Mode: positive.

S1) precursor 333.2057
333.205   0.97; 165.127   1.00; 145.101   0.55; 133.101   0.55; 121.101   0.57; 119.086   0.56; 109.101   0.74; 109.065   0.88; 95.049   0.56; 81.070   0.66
Ion formula C20H29O4+; adduct and structure open. Eluted at 3.1 min.
Annotated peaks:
81.070 C6H9+
95.049 C6H7O+
109.065 C7H9O+
109.101 C8H13+
119.086 C9H11+
121.101 C9H13+
133.101 C10H13+
145.101 C11H13+
165.127 C11H17O+
333.205 C20H29O4+ precursor

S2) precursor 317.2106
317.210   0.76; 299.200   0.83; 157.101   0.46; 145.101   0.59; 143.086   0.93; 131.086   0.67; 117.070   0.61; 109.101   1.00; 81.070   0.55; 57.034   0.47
Ion formula C20H29O3+; adduct and structure open. Eluted at 3.1 min.
Annotated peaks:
57.034 C3H5O+
81.070 C6H9+
109.101 C8H13+
117.070 C9H9+
131.086 C10H11+
143.086 C11H11+
145.101 C11H13+
157.101 C12H13+
299.200 C20H27O2+ loss of H2O
317.210 C20H29O3+ precursor

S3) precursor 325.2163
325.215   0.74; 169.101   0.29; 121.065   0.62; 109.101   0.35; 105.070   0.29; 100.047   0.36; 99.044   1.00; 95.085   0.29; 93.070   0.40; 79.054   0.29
Ion formula C22H29O2+; adduct and structure open. Eluted at 3.1 min.
Annotated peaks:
79.054 C6H7+
93.070 C7H9+
95.085 C7H11+
99.044 C5H7O2+
105.070 C8H9+
109.101 C8H13+
121.065 C8H9O+
169.101 C13H13+
325.215 C22H29O2+ precursor

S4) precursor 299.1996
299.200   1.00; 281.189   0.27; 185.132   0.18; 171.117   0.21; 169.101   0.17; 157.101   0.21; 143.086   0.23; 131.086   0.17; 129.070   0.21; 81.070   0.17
Ion formula C20H27O2+; adduct and structure open. Eluted at 3.1 min.
Annotated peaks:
81.070 C6H9+
129.070 C10H9+
131.086 C10H11+
143.086 C11H11+
157.101 C12H13+
169.101 C13H13+
171.117 C13H15+
185.132 C14H17+
281.189 C20H25O+ loss of H2O
299.200 C20H27O2+ precursor

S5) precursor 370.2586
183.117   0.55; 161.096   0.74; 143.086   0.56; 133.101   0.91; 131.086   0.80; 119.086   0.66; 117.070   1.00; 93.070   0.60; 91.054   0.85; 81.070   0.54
Level 3: related to the [M+NH4]+ ion of 7-hydroxy-1,4a-dimethyl-9-oxo-7-propan-2-yl-2,3,4,4b,5,6,10,10a-octahydrophenanthrene-1-carboxylic acid, CC(C)C1(O)C=C2C(=O)CC3C(C)(C(=O)O)CCCC3(C)C2CC1, with +H2O (+18.0106 Da). That gives C20H36NO5+. Treat the relationship as a lead only. Eluted at 3.1 min.
Annotated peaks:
81.070 C6H9+
91.054 C7H7+
93.070 C7H9+
117.070 C9H9+
119.086 C9H11+
131.086 C10H11+
133.101 C10H13+
143.086 C11H11+
161.096 C11H13O+
183.117 C14H15+

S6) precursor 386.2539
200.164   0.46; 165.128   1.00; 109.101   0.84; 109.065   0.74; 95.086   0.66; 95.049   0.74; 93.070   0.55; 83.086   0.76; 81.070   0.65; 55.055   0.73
Ion formula C20H36NO6+; adduct and structure open. Eluted at 3.1 min.
Annotated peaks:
55.055 C4H7+
81.070 C6H9+
83.086 C6H11+
93.070 C7H9+
95.049 C6H7O+
95.086 C7H11+
109.065 C7H9O+
109.101 C8H13+
165.128 C11H17O+
200.164 C11H22NO2+

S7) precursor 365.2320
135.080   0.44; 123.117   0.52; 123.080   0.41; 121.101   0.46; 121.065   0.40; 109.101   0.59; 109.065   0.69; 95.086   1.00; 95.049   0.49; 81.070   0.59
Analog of 5-(1,2,4a,5-tetramethyl-7-oxo-3,4,8,8a-tetrahydro-2H-naphthalen-1-yl)-3-methylpentanoic acid (CC1=CC(=O)CC2C1(C)CCC(C)C2(C)CCC(C)CC(=O)O); mass difference +43.9898, +CO2. Ion C21H33O5+, neutral C21H32O5. The formula is firmer than the structure. Eluted at 3.1 min.
Annotated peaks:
81.070 C6H9+
95.049 C6H7O+
95.086 C7H11+
109.065 C7H9O+
109.101 C8H13+
121.065 C8H9O+
121.101 C9H13+
123.080 C8H11O+
123.117 C9H15+
135.080 C9H11O+

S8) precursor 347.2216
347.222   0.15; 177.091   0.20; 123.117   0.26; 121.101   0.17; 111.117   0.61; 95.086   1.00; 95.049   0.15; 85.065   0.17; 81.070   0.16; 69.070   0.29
Likely formula C21H30O4 ([M+H]+, ion C21H31O4+). Eluted at 3.2 min.
Structure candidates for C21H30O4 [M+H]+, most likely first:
COC1(OC)C(=O)C2C=CC13CC(=O)C1C(C)(C)CCCC1(C)C3C2 6%
COC(=O)C=C(C)C=CC=C(C)C1C=C2C(C)(C)CCCC2(C)OO1 5%
COC(=O)C=C(C=O)CCC1C(C)=CC(=O)C2C(C)(C)CCCC12C 4%
other 85%
Annotated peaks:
69.070 C5H9+
81.070 C6H9+
85.065 C5H9O+
95.049 C6H7O+
95.086 C7H11+
111.117 C8H15+
121.101 C9H13+
123.117 C9H15+
177.091 C11H13O2+
347.222 C21H31O4+ precursor

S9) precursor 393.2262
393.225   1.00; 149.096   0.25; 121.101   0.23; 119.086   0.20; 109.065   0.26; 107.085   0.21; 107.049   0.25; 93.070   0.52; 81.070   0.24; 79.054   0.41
Ion formula C22H33O6+; adduct and structure open. Another ion of the same compound would help confirm this. Eluted at 3.2 min.
Annotated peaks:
79.054 C6H7+
81.070 C6H9+
93.070 C7H9+
107.049 C7H7O+
107.085 C8H11+
109.065 C7H9O+
119.086 C9H11+
121.101 C9H13+
149.096 C10H13O+
393.225 C22H33O6+ precursor

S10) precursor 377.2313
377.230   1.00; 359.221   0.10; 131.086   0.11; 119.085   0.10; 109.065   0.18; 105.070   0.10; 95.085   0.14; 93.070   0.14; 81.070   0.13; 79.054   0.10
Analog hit: 7-hydroxy-1,4a-dimethyl-9-oxo-7-propan-2-yl-2,3,4,4b,5,6,10,10a-octahydrophenanthrene-1-carboxylic acid | CC(C)C1(O)C=C2C(=O)CC3C(C)(C(=O)O)CCCC3(C)C2CC1 | [M+H]+ | delta +42.0106 | +C2H2O. Likely C22H32O5, observed as [M+H]+. The scaffold is a hypothesis. Eluted at 3.2 min.
Annotated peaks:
79.054 C6H7+
81.070 C6H9+
93.070 C7H9+
95.085 C7H11+
105.070 C8H9+
109.065 C7H9O+
119.085 C9H11+
131.086 C10H11+
377.230 C22H33O5+ precursor

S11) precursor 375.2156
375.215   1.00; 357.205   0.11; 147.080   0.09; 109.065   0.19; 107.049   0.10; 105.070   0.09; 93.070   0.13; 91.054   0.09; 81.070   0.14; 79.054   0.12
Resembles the [M+H]+ spectrum of Bufarenogin (CC12CCC(O)CC1CCC1C2C(=O)C(O)C2(C)C(c3ccc(=O)oc3)CCC12O, m/z 417.2272); the precursor differs by -C2H2O. Formula C22H30O5, [M+H]+. Treat the relationship as a lead only. Eluted at 3.2 min.
Annotated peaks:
79.054 C6H7+
81.070 C6H9+
91.054 C7H7+
93.070 C7H9+
105.070 C8H9+
107.049 C7H7O+
109.065 C7H9O+
147.080 C10H11O+
357.205 C22H29O4+ loss of H2O
375.215 C22H31O5+ precursor

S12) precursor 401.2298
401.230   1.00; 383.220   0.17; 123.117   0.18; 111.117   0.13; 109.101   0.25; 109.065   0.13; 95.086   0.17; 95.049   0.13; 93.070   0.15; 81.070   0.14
Likely formula C22H34O5 ([M+Na]+, ion C22H34NaO5+). Eluted at 3.2 min.
Annotated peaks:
81.070 C6H9+
93.070 C7H9+
95.049 C6H7O+
95.086 C7H11+
109.065 C7H9O+
109.101 C8H13+
111.117 C8H15+
123.117 C9H15+
383.220 C22H32NaO4+ loss of H2O
401.230 C22H34NaO5+ precursor

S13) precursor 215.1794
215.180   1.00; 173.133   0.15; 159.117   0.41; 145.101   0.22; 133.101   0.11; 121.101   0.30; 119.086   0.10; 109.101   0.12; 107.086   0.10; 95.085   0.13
Ion formula C16H23+; adduct and structure open. Eluted at 3.2 min.
Annotated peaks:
95.085 C7H11+
107.086 C8H11+
109.101 C8H13+
119.086 C9H11+ loss of C7H12
121.101 C9H13+ loss of C7H10
133.101 C10H13+ loss of C6H10
145.101 C11H13+ loss of C5H10
159.117 C12H15+ loss of C4H8
173.133 C13H17+ loss of C3H6
215.180 C16H23+ precursor

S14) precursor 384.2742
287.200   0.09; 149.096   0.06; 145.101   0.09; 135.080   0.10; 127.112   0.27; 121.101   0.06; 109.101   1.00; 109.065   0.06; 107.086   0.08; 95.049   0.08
Likely formula C21H34O5 ([M+NH4]+, ion C21H38NO5+). Eluted at 3.3 min.
Annotated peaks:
95.049 C6H7O+
107.086 C8H11+
109.065 C7H9O+
109.101 C8H13+
121.101 C9H13+
127.112 C8H15O+
135.080 C9H11O+
145.101 C11H13+
149.096 C10H13O+
287.200 C19H27O2+ loss of C2H11NO3

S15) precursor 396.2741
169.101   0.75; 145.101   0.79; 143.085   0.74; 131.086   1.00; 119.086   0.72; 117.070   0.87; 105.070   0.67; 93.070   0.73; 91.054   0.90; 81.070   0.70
Likely formula C22H34O5 ([M+NH4]+, ion C22H38NO5+). Eluted at 3.3 min.
Annotated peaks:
81.070 C6H9+
91.054 C7H7+
93.070 C7H9+
105.070 C8H9+
117.070 C9H9+
119.086 C9H11+
131.086 C10H11+
143.085 C11H11+
145.101 C11H13+
169.101 C13H13+

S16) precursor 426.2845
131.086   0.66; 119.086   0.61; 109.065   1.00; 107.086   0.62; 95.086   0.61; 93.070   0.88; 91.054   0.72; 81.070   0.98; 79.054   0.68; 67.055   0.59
Ion formula C23H40NO6+; adduct and structure open. Eluted at 3.4 min.
Annotated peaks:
67.055 C5H7+
79.054 C6H7+
81.070 C6H9+
91.054 C7H7+
93.070 C7H9+
95.086 C7H11+
107.086 C8H11+
109.065 C7H9O+
119.086 C9H11+
131.086 C10H11+

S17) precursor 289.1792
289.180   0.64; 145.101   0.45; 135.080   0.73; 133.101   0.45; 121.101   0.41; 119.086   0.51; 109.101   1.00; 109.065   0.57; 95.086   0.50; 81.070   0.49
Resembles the [M+H]+ spectrum of a known compound (CC(=O)OCC(=CC(=O)O)CCC1=C(C)CC(=O)C2C(C)(C)CCCC12C, m/z 377.2323); the precursor differs by -C4H8O2. Formula C18H24O3, [M+H]+. The link is tentative. Eluted at 3.4 min.
Annotated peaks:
81.070 C6H9+
95.086 C7H11+
109.065 C7H9O+
109.101 C8H13+
119.086 C9H11+
121.101 C9H13+
133.101 C10H13+
135.080 C9H11O+
145.101 C11H13+
289.180 C18H25O3+ precursor

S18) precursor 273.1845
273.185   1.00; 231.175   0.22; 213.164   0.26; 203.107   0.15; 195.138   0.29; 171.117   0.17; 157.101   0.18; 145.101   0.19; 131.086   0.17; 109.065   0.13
Ion formula C18H25O2+; adduct and structure open. Eluted at 3.4 min.
Annotated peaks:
109.065 C7H9O+
131.086 C10H11+
145.101 C11H13+
157.101 C12H13+
171.117 C13H15+
195.138 C12H19O2+ loss of C6H6
203.107 C13H15O2+ loss of C5H10
213.164 C16H21+ loss of C2H4O2
231.175 C16H23O+ loss of C2H2O
273.185 C18H25O2+ precursor

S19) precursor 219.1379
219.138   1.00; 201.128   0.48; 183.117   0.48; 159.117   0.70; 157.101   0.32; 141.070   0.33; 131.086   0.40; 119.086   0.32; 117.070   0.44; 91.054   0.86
Ion formula C14H19O2+; adduct and structure open. Eluted at 3.4 min.
Annotated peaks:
91.054 C7H7+
117.070 C9H9+
119.086 C9H11+
131.086 C10H11+ loss of C4H8O2
141.070 C11H9+ loss of C3H10O2
157.101 C12H13+ loss of C2H6O2
159.117 C12H15+ loss of C2H4O2
183.117 C14H15+ loss of 2 H2O
201.128 C14H17O+ loss of H2O
219.138 C14H19O2+ precursor

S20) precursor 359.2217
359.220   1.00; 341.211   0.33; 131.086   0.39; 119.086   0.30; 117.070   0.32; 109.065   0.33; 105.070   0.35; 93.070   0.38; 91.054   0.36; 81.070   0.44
Ion formula C22H31O4+; adduct and structure open. Eluted at 3.4 min.
Annotated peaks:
81.070 C6H9+
91.054 C7H7+
93.070 C7H9+
105.070 C8H9+
109.065 C7H9O+
117.070 C9H9+
119.086 C9H11+
131.086 C10H11+
341.211 C22H29O3+ loss of H2O
359.220 C22H31O4+ precursor

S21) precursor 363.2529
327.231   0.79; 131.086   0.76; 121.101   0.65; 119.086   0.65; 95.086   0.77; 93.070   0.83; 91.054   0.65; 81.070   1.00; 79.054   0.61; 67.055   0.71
Ion formula C22H35O4+; adduct and structure open. Eluted at 3.5 min.
Annotated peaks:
67.055 C5H7+
79.054 C6H7+
81.070 C6H9+
91.054 C7H7+
93.070 C7H9+
95.086 C7H11+
119.086 C9H11+
121.101 C9H13+
131.086 C10H11+
327.231 C22H31O2+ loss of 2 H2O

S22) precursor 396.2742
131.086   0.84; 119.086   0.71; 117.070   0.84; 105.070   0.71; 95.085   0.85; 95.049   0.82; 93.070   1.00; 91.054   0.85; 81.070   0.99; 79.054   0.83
Likely formula C22H34O5 ([M+NH4]+, ion C22H38NO5+). Eluted at 3.5 min.
Structure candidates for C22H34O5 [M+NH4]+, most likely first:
CC(=O)OCC1=CC(=O)CC2C1(C)CCC(C)C2(C)CCC(C)CC(=O)O 11%
other 89%
Annotated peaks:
79.054 C6H7+
81.070 C6H9+
91.054 C7H7+
93.070 C7H9+
95.049 C6H7O+
95.085 C7H11+
105.070 C8H9+
117.070 C9H9+
119.086 C9H11+
131.086 C10H11+

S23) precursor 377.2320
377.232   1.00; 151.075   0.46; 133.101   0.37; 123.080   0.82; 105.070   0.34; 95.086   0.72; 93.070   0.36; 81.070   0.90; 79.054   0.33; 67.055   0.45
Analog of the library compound (CC1C2=CC(=O)OC2(O)CC2C1C(O)CC1C(C)(CO)CCCC21C); mass difference +26.0157, +C2H2. That gives C22H32O5 ([M+H]+). Reads as C2H2 more (two carbons and a double bond). Treat the relationship as a lead only. Eluted at 3.6 min.
Annotated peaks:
67.055 C5H7+
79.054 C6H7+
81.070 C6H9+
93.070 C7H9+
95.086 C7H11+
105.070 C8H9+
123.080 C8H11O+
133.101 C10H13+
151.075 C9H11O2+
377.232 C22H33O5+ precursor

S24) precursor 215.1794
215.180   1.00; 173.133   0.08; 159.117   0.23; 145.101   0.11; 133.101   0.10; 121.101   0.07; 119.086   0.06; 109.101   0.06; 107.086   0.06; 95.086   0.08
Ion formula C16H23+; adduct and structure open. Eluted at 3.6 min.
Annotated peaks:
95.086 C7H11+
107.086 C8H11+
109.101 C8H13+
119.086 C9H11+ loss of C7H12
121.101 C9H13+ loss of C7H10
133.101 C10H13+ loss of C6H10
145.101 C11H13+ loss of C5H10
159.117 C12H15+ loss of C4H8
173.133 C13H17+ loss of C3H6
215.180 C16H23+ precursor

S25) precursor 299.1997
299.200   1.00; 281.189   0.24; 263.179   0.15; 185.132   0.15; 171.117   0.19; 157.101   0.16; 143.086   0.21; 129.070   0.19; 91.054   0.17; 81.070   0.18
Ion formula C20H27O2+; adduct and structure open. Eluted at 3.7 min.
Annotated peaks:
81.070 C6H9+
91.054 C7H7+
129.070 C10H9+
143.086 C11H11+
157.101 C12H13+
171.117 C13H15+
185.132 C14H17+
263.179 C20H23+ loss of 2 H2O
281.189 C20H25O+ loss of H2O
299.200 C20H27O2+ precursor

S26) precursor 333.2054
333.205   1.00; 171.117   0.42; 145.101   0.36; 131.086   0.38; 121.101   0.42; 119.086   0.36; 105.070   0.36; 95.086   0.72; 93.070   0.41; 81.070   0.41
Ion formula C20H29O4+; adduct and structure open. Eluted at 3.7 min.
Annotated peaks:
81.070 C6H9+
93.070 C7H9+
95.086 C7H11+
105.070 C8H9+
119.086 C9H11+
121.101 C9H13+
131.086 C10H11+
145.101 C11H13+
171.117 C13H15+
333.205 C20H29O4+ precursor

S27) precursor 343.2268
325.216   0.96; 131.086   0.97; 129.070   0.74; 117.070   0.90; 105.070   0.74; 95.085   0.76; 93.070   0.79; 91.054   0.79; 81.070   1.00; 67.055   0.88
Ion formula C22H31O3+; adduct and structure open. Eluted at 3.7 min.
Annotated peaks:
67.055 C5H7+
81.070 C6H9+
91.054 C7H7+
93.070 C7H9+
95.085 C7H11+
105.070 C8H9+
117.070 C9H9+
129.070 C10H9+
131.086 C10H11+
325.216 C22H29O2+ loss of H2O

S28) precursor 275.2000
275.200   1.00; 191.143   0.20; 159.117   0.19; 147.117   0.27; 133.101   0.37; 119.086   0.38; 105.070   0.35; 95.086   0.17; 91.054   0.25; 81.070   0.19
Ion formula C18H27O2+; adduct and structure open. Eluted at 3.8 min.
Annotated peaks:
81.070 C6H9+
91.054 C7H7+
95.086 C7H11+
105.070 C8H9+
119.086 C9H11+
133.101 C10H13+
147.117 C11H15+
159.117 C12H15+
191.143 C13H19O+ loss of C5H8O
275.200 C18H27O2+ precursor

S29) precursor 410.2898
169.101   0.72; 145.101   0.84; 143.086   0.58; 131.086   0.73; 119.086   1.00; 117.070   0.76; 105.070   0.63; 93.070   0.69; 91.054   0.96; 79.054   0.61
Ion formula C23H40NO5+; adduct and structure open. Eluted at 3.8 min.
Annotated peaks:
79.054 C6H7+
91.054 C7H7+
93.070 C7H9+
105.070 C8H9+
117.070 C9H9+
119.086 C9H11+
131.086 C10H11+
143.086 C11H11+
145.101 C11H13+
169.101 C13H13+

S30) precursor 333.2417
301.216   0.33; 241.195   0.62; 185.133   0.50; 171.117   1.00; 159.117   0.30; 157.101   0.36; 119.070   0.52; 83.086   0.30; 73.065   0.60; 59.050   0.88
Ion formula C21H33O3+; adduct and structure open. Eluted at 3.8 min.
Annotated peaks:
59.050 C3H7O+
73.065 C4H9O+
83.086 C6H11+
119.070 C5H11O3+
157.101 C12H13+
159.117 C12H15+
171.117 C13H15+
185.133 C14H17+
241.195 C18H25+ loss of C3H8O3
301.216 C20H29O2+ loss of CH4O

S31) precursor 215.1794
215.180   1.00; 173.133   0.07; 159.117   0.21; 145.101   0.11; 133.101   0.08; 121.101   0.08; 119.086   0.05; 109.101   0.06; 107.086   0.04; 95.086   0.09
Ion formula C16H23+; adduct and structure open. Eluted at 3.8 min.
Annotated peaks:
95.086 C7H11+
107.086 C8H11+
109.101 C8H13+
119.086 C9H11+ loss of C7H12
121.101 C9H13+ loss of C7H10
133.101 C10H13+ loss of C6H10
145.101 C11H13+ loss of C5H10
159.117 C12H15+ loss of C4H8
173.133 C13H17+ loss of C3H6
215.180 C16H23+ precursor

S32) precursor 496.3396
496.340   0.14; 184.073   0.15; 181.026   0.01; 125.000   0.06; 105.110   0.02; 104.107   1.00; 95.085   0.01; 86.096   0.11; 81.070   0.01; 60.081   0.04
[M]+ of C24H51NO7P. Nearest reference: LPC 16:0; the fit is partial. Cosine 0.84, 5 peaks. Eluted at 3.8 min.
Annotated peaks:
60.081 C3H10N+
86.096 C5H12N+
104.107 C5H14NO+
125.000 C2H6O4P+
184.073 C5H15NO4P+
496.340 C24H51NO7P+ precursor

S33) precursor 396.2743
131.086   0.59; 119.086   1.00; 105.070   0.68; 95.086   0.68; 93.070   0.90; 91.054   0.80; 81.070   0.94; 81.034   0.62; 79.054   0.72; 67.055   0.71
Ion formula C22H38NO5+; adduct and structure open. Eluted at 3.8 min.
Annotated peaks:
67.055 C5H7+
79.054 C6H7+
81.034 C5H5O+
81.070 C6H9+
91.054 C7H7+
93.070 C7H9+
95.086 C7H11+
105.070 C8H9+
119.086 C9H11+
131.086 C10H11+

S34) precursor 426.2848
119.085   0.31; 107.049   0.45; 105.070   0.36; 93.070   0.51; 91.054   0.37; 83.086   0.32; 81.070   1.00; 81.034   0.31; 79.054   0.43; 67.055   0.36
Likely formula C23H36O6 ([M+NH4]+, ion C23H40NO6+). Eluted at 3.9 min.
Structure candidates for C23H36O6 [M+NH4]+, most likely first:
CCC=CCC=CCC(O)C1CC(O)C(C=CC(O)CC=CCCC(=O)OC)O1 10%
other 90%
Annotated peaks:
67.055 C5H7+
79.054 C6H7+
81.034 C5H5O+
81.070 C6H9+
83.086 C6H11+
91.054 C7H7+
93.070 C7H9+
105.070 C8H9+
107.049 C7H7O+
119.085 C9H11+

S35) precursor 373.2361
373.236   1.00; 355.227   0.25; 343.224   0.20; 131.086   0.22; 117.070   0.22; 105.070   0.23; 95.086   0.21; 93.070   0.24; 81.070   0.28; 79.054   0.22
Ion formula C23H33O4+; adduct and structure open. Eluted at 3.9 min.
Annotated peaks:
79.054 C6H7+
81.070 C6H9+
93.070 C7H9+
95.086 C7H11+
105.070 C8H9+
117.070 C9H9+
131.086 C10H11+
355.227 C23H31O3+ loss of H2O
373.236 C23H33O4+ precursor

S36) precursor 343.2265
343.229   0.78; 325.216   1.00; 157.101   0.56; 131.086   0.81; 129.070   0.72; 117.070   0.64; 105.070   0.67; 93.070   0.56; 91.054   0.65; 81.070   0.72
Ion formula C22H31O3+; adduct and structure open. Eluted at 3.9 min.
Annotated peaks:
81.070 C6H9+
91.054 C7H7+
93.070 C7H9+
105.070 C8H9+
117.070 C9H9+
129.070 C10H9+
131.086 C10H11+
157.101 C12H13+
325.216 C22H29O2+ loss of H2O
343.229 C22H31O3+ precursor

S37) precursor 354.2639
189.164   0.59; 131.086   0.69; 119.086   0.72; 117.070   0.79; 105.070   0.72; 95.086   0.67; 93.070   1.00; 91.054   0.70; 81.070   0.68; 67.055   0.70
Ion formula C20H36NO4+; adduct and structure open. Eluted at 3.9 min.
Annotated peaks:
67.055 C5H7+
81.070 C6H9+
91.054 C7H7+
93.070 C7H9+
95.086 C7H11+
105.070 C8H9+
117.070 C9H9+
119.086 C9H11+
131.086 C10H11+
189.164 C14H21+

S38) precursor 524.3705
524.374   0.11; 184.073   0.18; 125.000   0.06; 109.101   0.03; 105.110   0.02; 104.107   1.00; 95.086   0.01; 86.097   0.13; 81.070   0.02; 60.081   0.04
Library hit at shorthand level: LPC 18:0 | C26H54NO7P | [M+H]+. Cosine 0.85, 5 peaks. Eluted at 3.9 min.
Annotated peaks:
86.097 C5H12N+
95.086 C7H11+
104.107 C5H14NO+
125.000 C2H6O4P+
184.073 C5H15NO4P+
524.374 C26H55NO7P+ precursor

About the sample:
Source given for the study: environmental samples
Mass spectrometer: Q Exactive
Preparation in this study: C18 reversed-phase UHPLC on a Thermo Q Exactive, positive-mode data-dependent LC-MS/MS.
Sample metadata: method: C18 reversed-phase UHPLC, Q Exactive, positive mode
Title: EMP 500 Metabolomics
Tags: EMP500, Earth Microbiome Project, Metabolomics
